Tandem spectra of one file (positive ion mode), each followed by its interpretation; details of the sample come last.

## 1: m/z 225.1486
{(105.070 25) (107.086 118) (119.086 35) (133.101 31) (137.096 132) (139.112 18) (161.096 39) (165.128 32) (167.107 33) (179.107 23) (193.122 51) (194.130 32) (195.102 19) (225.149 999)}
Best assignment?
The ion is C13H21O3+. Estimated probability 1.00. Retention 4.1 min.
Annotated peaks: 105.070: C8H9+ loss of C5H12O3; 107.086: C8H11+ loss of C5H10O3; 119.086: C9H11+ loss of C4H10O3; 133.101: C10H13+ loss of C3H8O3; 137.096: C9H13O+ loss of C4H8O2; 139.112: C9H15O+ loss of C4H6O2; 161.096: C11H13O+ loss of C2H8O2; 165.128: C11H17O+ loss of C2H4O2; 167.107: C10H15O2+ loss of C3H6O; 179.107: C11H15O2+ loss of C2H6O; 193.122: C12H17O2+ loss of CH4O; 194.130: C12H18O2+•; 195.102: C11H15O3+ loss of C2H6; 225.149: precursor

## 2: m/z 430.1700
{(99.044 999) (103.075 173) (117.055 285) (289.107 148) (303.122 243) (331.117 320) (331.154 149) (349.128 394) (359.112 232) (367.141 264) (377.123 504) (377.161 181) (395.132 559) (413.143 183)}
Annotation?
Ion C19H28NO10+, likely [M+NH4]+ of C19H24O10; structure open. Estimated probability 0.95. Retention 4.1 min.
Annotated peaks: 99.044: C5H7O2+; 103.075: C5H11O2+; 117.055: C5H9O3+; 289.107: C16H17O5+ loss of C3H11NO5; 303.122: C17H19O5+ loss of C2H9NO5; 331.117: C18H19O6+ loss of CH9NO4; 349.128: C18H21O7+ loss of CH7NO3; 359.112: C19H19O7+ loss of H9NO3; 377.123: C19H21O8+ loss of 2 H2O + NH3

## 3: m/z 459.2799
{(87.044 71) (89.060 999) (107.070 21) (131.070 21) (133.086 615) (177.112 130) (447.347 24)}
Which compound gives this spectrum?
decaethylene glycol, OCCOCCOCCOCCOCCOCCOCCOCCOCCOCCO; C20H42O11, [M+H]+. No standard was run. Likely class: Organooxygen compounds. Estimated probability 0.92. Retention 4.1 min.
Chance of each structure for C20H42O11 [M+H]+: decaethylene glycol, OCCOCCOCCOCCOCCOCCOCCOCCOCCOCCO 92%; none of these 8%
Annotated peaks: 87.044: C4H7O2+; 89.060: C4H9O2+ (piece *CCOCCO); 133.086: C6H13O3+ (piece *CCOCCOCCO); 177.112: C8H17O4+ (piece *CCOCCOCCOCCO)

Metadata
Source given for the study: environmental samples
Mass spectrometer: Q Exactive
This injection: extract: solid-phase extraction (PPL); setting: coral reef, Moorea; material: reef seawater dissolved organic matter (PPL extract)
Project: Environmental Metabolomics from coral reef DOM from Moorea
